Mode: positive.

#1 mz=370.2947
57.0704	14	C4H9+
71.0858	42	C5H11+
89.0596	33
90.9767	5
93.0699	5	C7H9+
121.0647	61	C8H9O+
133.0859	20
139.0752	8	C8H11O2+
165.0910	57	C10H13O2+
166.0945	4
209.1168	4
227.1278	100	C12H19O4+ (C9H21N lost)
228.1312	6
Call: C21H40NO4+; most likely C21H36O4 as [M+NH4]+. No structure assigned. Likely class: Phenol ethers. Retention time: 6.7 min.
Ranked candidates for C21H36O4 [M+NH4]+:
CCCCCCC(C)(C)c1ccc(OCCOCCOCCO)cc1 30%
something else 70%

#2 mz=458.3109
57.0703	30	C4H9+
60.0560	11
87.0441	17	C4H7O2+
89.0597	31
103.0389	100	C4H7O3+
121.0648	29	C8H9O+
133.0859	21
135.0805	6	C9H11O+
147.0802	5	C10H11O+
165.0910	27	C10H13O2+
197.1172	10	C11H17O3+
209.1171	9	C12H17O3+
233.1904	7	C16H25O+
271.1538	17	C14H23O5+ (C10H21NO2 lost)
277.2161	11	C18H29O2+ (C6H15NO5 lost)
315.1800	35	C16H27O6+ (C8H17NO lost)
329.1590	15	C16H25O7+ (C8H19N lost)
427.3053	11
Call: C24H44NO7+; most likely C24H40O7 as [M+NH4]+. No structure assigned. Retention time: 6.5 min.
Ranked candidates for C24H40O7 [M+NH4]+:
CC(C)(C)CC(C)(C)c1ccc(OCCOCCOCCOCCOCC(=O)O)cc1 (in silico) 19%
something else 81%

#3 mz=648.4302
57.0704	21	C4H9+
59.0497	5
71.0859	26	C5H11+
85.1013	15	C6H13+
87.0441	55	C4H7O2+
89.0597	45	C4H9O2+
90.9765	11
103.0390	100	C4H7O3+
121.0646	15	C8H9O+
131.0701	23	C6H11O3+
133.0860	27	C6H13O3+
147.0649	13	C6H11O4+
165.0908	15	C10H13O2+
175.0967	11	C8H15O4+
177.1123	7	C8H17O4+
226.9513	12
247.2058	17	C17H27O+
291.2310	19	C19H31O2+
Call: Level 3: related to the [M+NH4]+ ion of Nonoxynol-9, CCCCCCCCCc1ccc(OCCOCCOCCOCCOCCOCCOCCOCCOCCO)cc1, with +O -H2 (+13.9793 Da). Ion C33H62NO11+, neutral C33H58O11. The link is tentative. Retention time: 6.8 min.

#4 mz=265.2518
55.0547	25	C4H7+
57.0703	23	C4H9+
67.0545	31	C5H7+ (C13H26O lost)
69.0701	66	C5H9+ (C13H24O lost)
81.0700	63	C6H9+ (C12H24O lost)
83.0856	60	C6H11+ (C12H22O lost)
93.0698	23	C7H9+ (C11H24O lost)
95.0855	68	C7H11+ (C11H22O lost)
97.1011	53	C7H13+ (C11H20O lost)
107.0855	22	C8H11+ (C10H22O lost)
109.1012	40	C8H13+ (C10H20O lost)
111.1168	25	C8H15+ (C10H18O lost)
121.1011	45	C9H13+ (C9H20O lost)
135.1167	45	C10H15+ (C8H18O lost)
149.1325	30	C11H17+ (C7H16O lost)
163.1481	20	C12H19+ (C6H14O lost)
247.2418	56	C18H31+ (H2O lost)
265.2522	100	precursor
Call: Composition C18H33O+; not identified further. Likely class: Fatty Acyls. Retention time: 6.9 min.

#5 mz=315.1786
87.0441	2
89.0597	55	C4H9O2+
91.0541	5	C7H7+
93.0698	19	C7H9+
95.0491	4	C6H7O+
103.0540	2
119.0490	3
121.0647	100	C8H9O+ (C8H18O5 lost)
122.0680	4
133.0858	22	C6H13O3+ (C10H14O3 lost)
147.0803	5	C10H11O+ (C6H16O5 lost)
149.0593	2
165.0909	27	C10H13O2+ (C6H14O4 lost)
209.1171	5	C12H17O3+ (C4H10O3 lost)
315.1795	3	precursor
Call: Composition C16H27O6+; not identified further. May be an in-source fragment. Retention time: 6.4 min.

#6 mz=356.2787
57.0703	57	C4H9+
60.0560	10
86.0965	23
89.0597	36
93.0699	9	C7H9+
109.1010	5	C8H13+
121.0647	65	C8H9O+
128.1070	23
133.0857	18
133.1012	5	C10H13+
135.0440	16	C8H7O2+
135.1173	7	C10H15+
139.0750	6	C8H11O2+
145.1335	53
146.1376	6
165.0910	52	C10H13O2+ (C10H25NO2 lost)
227.1277	100	C12H19O4+ (C8H19N lost)
228.1306	6
Call: Composition C20H38NO4+; not identified further. Retention time: 6.7 min.

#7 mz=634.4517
57.0703	18	C4H9+ (*CCCC)
71.0857	32	C5H11+ (*CCCCC)
87.0440	18	C4H7O2+
89.0597	100	C4H9O2+ (*CCOCCO)
121.0647	20	C8H9O+
131.0702	6	C6H11O3+
133.0858	62	C6H13O3+ (*CCOCCOCCO)
135.0803	5	C9H11O+
147.0804	11	C10H11O+
149.0962	4	C10H13O+
165.0909	13	C10H13O2+
177.1121	17	C8H17O4+ (*CCOCCOCCOCCO)
209.1171	4	C12H17O3+
247.2053	25	C17H27O+ (*CCOc1ccc(CCCCCCCCC)cc1)
291.2312	28	C19H31O2+ (*CCOCCOc1ccc(CCCCCCCCC)cc1)
335.2577	5	C21H35O3+ (*CCOCCOCCOc1ccc(CCCCCCCCC)cc1)
447.3467	4
617.4259	5	C33H61O10+ (NH3 lost)
Call: Neutral formula C33H60O10 ([M+NH4]+); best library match Nonoxynol-9, SMILES C(COCCOCCOCCOCCOCCOCCO)OCCOCCOc1ccc(CCCCCCCCC)cc1. Retention time: 6.7 min.

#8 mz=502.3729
57.0703	16	C4H9+
71.0858	36	C5H11+
85.1012	20	C6H13+
87.0441	7	C4H7O2+
89.0597	100
93.0698	5	C7H9+
121.0647	51	C8H9O+
133.0858	60
147.0804	10	C10H11O+
149.0961	5	C10H13O+
165.0910	38	C10H13O2+
177.1121	15
209.1171	13	C12H17O3+
247.2053	16	C17H27O+
271.1535	5	C14H23O5+
291.2311	23
359.2064	36	C18H31O7+ (C9H21N lost)
485.3469	12	C27H49O7+ (NH3 lost)
Call: Composition C27H52NO7+; not identified further. Retention time: 6.8 min.

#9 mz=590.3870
57.0703	36	C4H9+
87.0441	31	C4H7O2+
89.0597	41	C4H9O2+
103.0389	100	C4H7O3+
121.0647	23	C8H9O+
131.0702	12	C6H11O3+
133.0859	30	C6H13O3+
147.0652	6	C6H11O4+
147.0804	9	C10H11O+
165.0911	16	C10H13O2+
175.0966	8	C8H15O4+
177.1123	6	C8H17O4+
209.1172	7	C12H17O3+
233.1899	20	C16H25O+
235.1163	6
277.2157	24	C18H29O2+
403.2332	6	C20H35O8+ (C10H21NO2 lost)
461.2390	5	C22H37O10+ (C8H19N lost)
Call: C30H56NO10+; most likely C30H52O10 as [M+NH4]+. No structure assigned. Retention time: 6.4 min.
Ranked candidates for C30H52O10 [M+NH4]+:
CC(C)(C)CC(C)(C)c1ccc(OCCOCCOCCOCCOCCOCCOCCOCC(=O)O)cc1 (in silico) 18%
CCCCCCCCc1ccc(OCCOCCOCCOCCOCCOCCOCCOCC(=O)O)cc1 7%
something else 75%

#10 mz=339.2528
57.0703	57	C4H9+
89.0597	46
91.0542	2
93.0698	14	C7H9+
95.0491	5	C6H7O+
121.0647	100	C8H9O+
122.0681	4
133.0858	19
139.0753	9	C8H11O2+
147.0804	5	C10H11O+ (C10H24O3 lost)
165.0910	54	C10H13O2+ (C10H22O2 lost)
166.0943	3
183.1012	2
209.1171	3
227.1277	37	C12H19O4+ (C8H16 lost)
228.1312	2
Call: Composition C20H35O4+; not identified further. Retention time: 6.4 min.

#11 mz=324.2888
57.0703	100	C4H9+
69.0701	70	C5H9+
71.0857	96	C5H11+
81.0699	62	C6H9+
83.0855	76	C6H11+
85.1012	70	C6H13+
95.0854	66	C7H11+
97.1011	68	C7H13+
107.0854	37	C8H11+
109.1011	44	C8H13+
121.1010	58	C9H13+
135.1166	70	C10H15+ (C10H23NO2 lost)
139.1116	39	C9H15O+ (C11H23NO lost)
149.1323	65	C11H17+ (C9H21NO2 lost)
153.1272	35	C10H17O+ (C10H21NO lost)
163.1479	44	C12H19+ (C8H19NO2 lost)
247.2416	100	C18H31+ (C2H7NO2 lost)
265.2520	89	C18H33O+ (C2H5NO lost)
Call: Level 3: related to FA 18:1 amide, with +C2H2O (+42.0106 Da). So [M+H]+ of C20H37NO2. Suggests an acetyl group added. The formula is firmer than the structure. Retention time: 6.9 min.

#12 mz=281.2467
55.0547	30	C4H7+
57.0703	40	C4H9+
67.0545	23	C5H7+
69.0702	100	C5H9+
81.0700	54	C6H9+
82.9449	28
83.0856	87	C6H11+ (C12H22O2 lost)
95.0855	67	C7H11+ (C11H22O2 lost)
97.1011	91	C7H13+ (C11H20O2 lost)
109.1009	43	C8H13+ (C10H20O2 lost)
111.1168	36	C8H15+ (C10H18O2 lost)
119.0857	29	C9H11+ (C9H22O2 lost)
133.1011	29	C10H13+ (C8H20O2 lost)
135.1167	26	C10H15+ (C8H18O2 lost)
147.1164	28	C11H15+ (C7H18O2 lost)
149.1326	23	C11H17+ (C7H16O2 lost)
161.1325	27
245.2260	53	C18H29+ (2 H2O lost)
Call: Composition C18H33O2+; not identified further. Retention time: 6.6 min.

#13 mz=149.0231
65.0389	4	C5H5+ (C3O3 lost)
67.9352	3
80.9480	4
86.0062	1
87.0442	1
93.0336	1	C6H5O+ (C2O2 lost)
93.0697	1
95.8695	1
105.0335	14	C7H5O+ (CO2 lost)
108.0555	3
111.0438	1
121.0283	18	C7H5O2+ (CO lost)
121.1002	1
122.0318	1
122.0707	1
126.9719	3
144.9827	3
149.0234	100	precursor
Call: Composition C8H5O3+; not identified further. Retention time: 6.6 min.

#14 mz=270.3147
57.0703	30	C4H9+
71.0857	26	C5H11+ (C13H29N lost)
85.1012	16	C6H13+ (C12H27N lost)
99.1166	1
121.0648	1
270.3151	100	precursor
Call: Composition C18H40N+; not identified further. Likely class: Organonitrogen compounds. Retention time: 6.9 min.

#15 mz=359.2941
67.0545	19	C5H7+
81.0700	76	C6H9+
93.0698	27	C7H9+
95.0854	91	C7H11+
107.0854	43	C8H11+
109.1011	63	C8H13+
121.1011	69	C9H13+
123.1167	24	C9H15+
135.1167	100	C10H15+
149.1324	86	C11H17+
163.1480	49	C12H19+ (C12H20O2 lost)
177.1275	17	C12H17O+ (C12H22O lost)
177.1636	28	C13H21+ (C11H18O2 lost)
189.1637	18	C14H21+ (C10H18O2 lost)
195.1378	33	C12H19O2+ (C12H20 lost)
249.1847	21	C16H25O2+ (C8H14 lost)
323.2729	18	C24H35+ (2 H2O lost)
359.2943	85	precursor
Call: Composition C24H39O2+; not identified further. Likely class: Steroids and steroid derivatives. Retention time: 6.7 min.

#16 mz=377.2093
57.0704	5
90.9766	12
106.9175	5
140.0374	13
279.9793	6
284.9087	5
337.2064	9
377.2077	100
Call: No confident match or formula. Retention time: 6.5 min.

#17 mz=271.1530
57.0703	3
85.1013	3
89.0597	48	C4H9O2+ (C10H14O3 lost)
90.0549	19
91.0541	5	C7H7+ (C7H16O5 lost)
93.0698	21	C7H9+ (C7H14O5 lost)
95.0491	5	C6H7O+ (C8H16O4 lost)
95.0853	2
103.0542	3
113.0958	2
119.0489	2
121.0647	100	C8H9O+ (C6H14O4 lost)
122.0678	3
133.0858	15	C6H13O3+ (C8H10O2 lost)
147.0805	5	C10H11O+ (C4H12O4 lost)
165.0910	26	C10H13O2+ (C4H10O3 lost)
209.1172	4
271.1530	4	precursor
Call: Composition C14H23O5+; not identified further. Likely class: Phenol ethers. May be an in-source fragment. Retention time: 6.4 min.

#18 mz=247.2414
67.0545	16	C5H7+ (C13H24 lost)
69.0701	11	C5H9+ (C13H22 lost)
79.0543	13	C6H7+ (C12H24 lost)
81.0700	35	C6H9+ (C12H22 lost)
83.0856	11	C6H11+ (C12H20 lost)
93.0698	27	C7H9+ (C11H22 lost)
95.0855	37	C7H11+ (C11H20 lost)
107.0855	28	C8H11+ (C10H20 lost)
109.1012	24	C8H13+ (C10H18 lost)
121.1011	49	C9H13+ (C9H18 lost)
123.1168	13	C9H15+ (C9H16 lost)
135.1167	49	C10H15+ (C8H16 lost)
149.1325	36	C11H17+ (C7H14 lost)
163.1480	24	C12H19+ (C6H12 lost)
165.1639	7	C12H21+ (C6H10 lost)
177.1637	17	C13H21+ (C5H10 lost)
191.1794	12	C14H23+ (C4H8 lost)
247.2418	100	precursor
Call: Composition C18H31+; not identified further. Retention time: 6.9 min.

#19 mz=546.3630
57.0703	33	C4H9+
87.0441	38	C4H7O2+
89.0597	30	C4H9O2+
103.0389	100	C4H7O3+
121.0647	27	C8H9O+
131.0702	17	C6H11O3+
133.0859	20	C6H13O3+
135.0805	5	C9H11O+
147.0652	6	C6H11O4+
147.0804	8	C10H11O+
165.0909	20	C10H13O2+
175.0965	8	C8H15O4+
209.1173	8	C12H17O3+
233.1898	16	C16H25O+
277.2156	19	C18H29O2+
285.1694	5	C15H25O5+
359.2067	8	C18H31O7+ (C10H21NO2 lost)
417.2115	9	C20H33O9+ (C8H19N lost)
Call: C28H52NO9+; most likely C28H48O9 as [M+NH4]+. No structure assigned. Likely class: Benzene and substituted derivatives. Retention time: 6.4 min.
Ranked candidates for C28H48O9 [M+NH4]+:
CC(C)(C)CC(C)(C)c1ccc(OCCOCCOCCOCCOCCOCCOCC(=O)O)cc1 (in silico) 22%
CCCCCCCCc1ccc(OCCOCCOCCOCCOCCOCCOCC(=O)O)cc1 6%
something else 72%

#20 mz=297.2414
57.0705	19	C4H9+
67.0545	45	C5H7+
69.0702	47	C5H9+
81.0700	77	C6H9+
83.0857	20	C6H11+
93.0696	29	C7H9+
95.0854	80	C7H11+
97.1013	20	C7H13+
107.0856	25	C8H11+ (C10H22O3 lost)
109.1010	37	C8H13+ (C10H20O3 lost)
121.1010	38	C9H13+ (C9H20O3 lost)
123.1169	22	C9H15+ (C9H18O3 lost)
135.1167	25	C10H15+ (C8H18O3 lost)
139.1117	58	C9H15O+ (C9H18O2 lost)
183.1380	54	C11H19O2+ (C7H14O lost)
251.2369	21	C17H31O+ (CH2O2 lost)
261.2216	28	C18H29O+ (2 H2O lost)
279.2313	100	C18H31O2+ (H2O lost)
Call: Composition C18H33O3+; not identified further. Retention time: 6.8 min.

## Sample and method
Organism: Homo sapiens
Acquired on: Q Exactive
Preparation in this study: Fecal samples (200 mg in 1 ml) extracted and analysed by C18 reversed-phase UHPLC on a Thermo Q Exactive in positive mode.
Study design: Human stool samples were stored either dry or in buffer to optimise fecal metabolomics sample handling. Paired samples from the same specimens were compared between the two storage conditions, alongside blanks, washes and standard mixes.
Method: C18 RP UHPLC positive, Q Exactive
Treatment: stored in buffer
Material: stool
Data set: Neurogerm Core buffer-stored samples.
Keywords: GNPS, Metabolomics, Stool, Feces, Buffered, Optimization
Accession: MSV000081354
